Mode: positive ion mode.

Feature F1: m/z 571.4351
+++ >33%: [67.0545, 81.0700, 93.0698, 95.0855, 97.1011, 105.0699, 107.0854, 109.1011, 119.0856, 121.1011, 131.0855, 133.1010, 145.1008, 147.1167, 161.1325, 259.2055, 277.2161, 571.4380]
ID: Composition C36H59O5+; not identified further. Elutes at 434 s.
Annotated peaks: m/z 67.0545 C5H7+ | m/z 81.0700 C6H9+ | m/z 93.0698 C7H9+ | m/z 95.0855 C7H11+ | m/z 97.1011 C7H13+ | m/z 105.0699 C8H9+ | m/z 107.0854 C8H11+ | m/z 109.1011 C8H13+ | m/z 119.0856 C9H11+ | m/z 131.0855 C10H11+ | m/z 133.1010 C10H13+ | m/z 145.1008 C11H13+ | m/z 147.1167 C11H15+ | m/z 161.1325 C12H17+ | m/z 259.2055 C18H27O+ | m/z 277.2161 C18H29O2+ | m/z 571.4380 precursor

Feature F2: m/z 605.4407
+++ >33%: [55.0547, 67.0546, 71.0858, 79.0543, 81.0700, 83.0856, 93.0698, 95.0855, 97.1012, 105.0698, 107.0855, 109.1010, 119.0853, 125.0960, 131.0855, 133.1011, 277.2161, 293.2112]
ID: Composition C36H61O7+; not identified further. Elutes at 448 s.
Annotated peaks: m/z 55.0547 C4H7+ | m/z 67.0546 C5H7+ | m/z 71.0858 C5H11+ | m/z 79.0543 C6H7+ | m/z 81.0700 C6H9+ | m/z 83.0856 C6H11+ | m/z 93.0698 C7H9+ | m/z 95.0855 C7H11+ | m/z 97.1012 C7H13+ | m/z 105.0698 C8H9+ | m/z 107.0855 C8H11+ | m/z 109.1010 C8H13+ | m/z 119.0853 C9H11+ | m/z 125.0960 C8H13O+ | m/z 131.0855 C10H11+ | m/z 133.1011 C10H13+ | m/z 277.2161 C18H29O2+ | m/z 293.2112 C18H29O3+

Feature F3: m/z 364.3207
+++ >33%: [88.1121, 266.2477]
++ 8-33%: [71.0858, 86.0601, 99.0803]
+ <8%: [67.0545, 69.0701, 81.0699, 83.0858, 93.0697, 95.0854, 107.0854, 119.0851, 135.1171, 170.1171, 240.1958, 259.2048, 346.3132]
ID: Composition C23H42NO2+; not identified further. Elutes at 440 s.
Annotated peaks: m/z 67.0545 C5H7+ | m/z 69.0701 C5H9+ | m/z 71.0858 C5H11+ | m/z 81.0699 C6H9+ | m/z 83.0858 C6H11+ | m/z 86.0601 C4H8NO+ | m/z 88.1121 C5H14N+ | m/z 93.0697 C7H9+ | m/z 95.0854 C7H11+ | m/z 99.0803 C6H11O+ | m/z 107.0854 C8H11+ | m/z 119.0851 C9H11+ | m/z 135.1171 C10H15+ | m/z 170.1171 C9H16NO2+ | m/z 240.1958 C14H26NO2+ | m/z 266.2477 C17H32NO+ (C6H10O lost)

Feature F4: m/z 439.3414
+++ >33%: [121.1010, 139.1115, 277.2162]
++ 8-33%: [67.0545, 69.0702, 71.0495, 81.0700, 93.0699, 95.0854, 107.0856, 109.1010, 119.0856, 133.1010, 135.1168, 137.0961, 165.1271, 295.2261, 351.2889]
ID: Tentative composition C26H47O5+. Elutes at 444 s.
Annotated peaks: m/z 67.0545 C5H7+ | m/z 69.0702 C5H9+ | m/z 71.0495 C4H7O+ | m/z 81.0700 C6H9+ | m/z 93.0699 C7H9+ | m/z 95.0854 C7H11+ | m/z 107.0856 C8H11+ | m/z 109.1010 C8H13+ | m/z 119.0856 C9H11+ | m/z 133.1010 C10H13+ | m/z 135.1168 C10H15+ | m/z 137.0961 C9H13O+ | m/z 139.1115 C9H15O+ | m/z 165.1271 C11H17O+ | m/z 277.2162 C18H29O2+ | m/z 295.2261 C18H31O3+ | m/z 351.2889 C22H39O3+ (C4H8O2 lost)

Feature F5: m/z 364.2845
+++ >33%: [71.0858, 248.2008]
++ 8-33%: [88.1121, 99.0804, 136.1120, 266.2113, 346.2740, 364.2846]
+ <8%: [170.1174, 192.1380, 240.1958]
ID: Composition C22H38NO3+; not identified further. Elutes at 444 s.
Annotated peaks: m/z 71.0858 C5H11+ | m/z 88.1121 C5H14N+ | m/z 99.0804 C6H11O+ | m/z 136.1120 C9H14N+ | m/z 170.1174 C9H16NO2+ | m/z 192.1380 C12H18NO+ | m/z 248.2008 C16H26NO+ | m/z 266.2113 C16H28NO2+ (C6H10O lost) | m/z 346.2740 C22H36NO2+ (H2O lost) | m/z 364.2846 precursor

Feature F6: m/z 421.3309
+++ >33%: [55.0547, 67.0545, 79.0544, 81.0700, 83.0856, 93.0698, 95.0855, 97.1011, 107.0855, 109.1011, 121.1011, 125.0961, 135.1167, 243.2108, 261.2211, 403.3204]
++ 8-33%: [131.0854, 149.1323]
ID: Composition C26H45O4+; not identified further. Elutes at 449 s.
Annotated peaks: m/z 55.0547 C4H7+ | m/z 67.0545 C5H7+ | m/z 79.0544 C6H7+ | m/z 81.0700 C6H9+ | m/z 83.0856 C6H11+ | m/z 93.0698 C7H9+ | m/z 95.0855 C7H11+ | m/z 97.1011 C7H13+ | m/z 107.0855 C8H11+ | m/z 109.1011 C8H13+ | m/z 125.0961 C8H13O+ | m/z 131.0854 C10H11+ | m/z 135.1167 C10H15+ | m/z 149.1323 C11H17+ | m/z 243.2108 C18H27+ | m/z 261.2211 C18H29O+ | m/z 403.3204 C26H43O3+ (H2O lost)

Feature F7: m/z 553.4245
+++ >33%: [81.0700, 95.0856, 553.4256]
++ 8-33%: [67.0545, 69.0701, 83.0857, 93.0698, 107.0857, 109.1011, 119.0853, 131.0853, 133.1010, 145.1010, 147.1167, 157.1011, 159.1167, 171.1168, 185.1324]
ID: Tentative composition C36H57O4+. Elutes at 443 s.
Annotated peaks: m/z 67.0545 C5H7+ | m/z 69.0701 C5H9+ | m/z 81.0700 C6H9+ | m/z 83.0857 C6H11+ | m/z 93.0698 C7H9+ | m/z 95.0856 C7H11+ | m/z 107.0857 C8H11+ | m/z 109.1011 C8H13+ | m/z 119.0853 C9H11+ | m/z 131.0853 C10H11+ | m/z 133.1010 C10H13+ | m/z 145.1010 C11H13+ | m/z 147.1167 C11H15+ | m/z 157.1011 C12H13+ | m/z 159.1167 C12H15+ | m/z 171.1168 C13H15+ | m/z 185.1324 C14H17+ | m/z 553.4256 precursor

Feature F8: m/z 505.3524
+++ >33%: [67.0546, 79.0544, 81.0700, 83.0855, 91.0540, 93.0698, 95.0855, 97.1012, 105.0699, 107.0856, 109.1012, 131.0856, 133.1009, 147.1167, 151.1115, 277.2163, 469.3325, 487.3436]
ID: Composition C30H49O6+; not identified further. Elutes at 430 s.
Annotated peaks: m/z 67.0546 C5H7+ | m/z 79.0544 C6H7+ | m/z 81.0700 C6H9+ | m/z 83.0855 C6H11+ | m/z 91.0540 C7H7+ | m/z 93.0698 C7H9+ | m/z 95.0855 C7H11+ | m/z 97.1012 C7H13+ | m/z 105.0699 C8H9+ | m/z 107.0856 C8H11+ | m/z 109.1012 C8H13+ | m/z 131.0856 C10H11+ | m/z 133.1009 C10H13+ | m/z 147.1167 C11H15+ | m/z 151.1115 C10H15O+ | m/z 277.2163 C18H29O2+

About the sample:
Source given for the study: environmental samples
Mass spectrometer: Q Exactive
Study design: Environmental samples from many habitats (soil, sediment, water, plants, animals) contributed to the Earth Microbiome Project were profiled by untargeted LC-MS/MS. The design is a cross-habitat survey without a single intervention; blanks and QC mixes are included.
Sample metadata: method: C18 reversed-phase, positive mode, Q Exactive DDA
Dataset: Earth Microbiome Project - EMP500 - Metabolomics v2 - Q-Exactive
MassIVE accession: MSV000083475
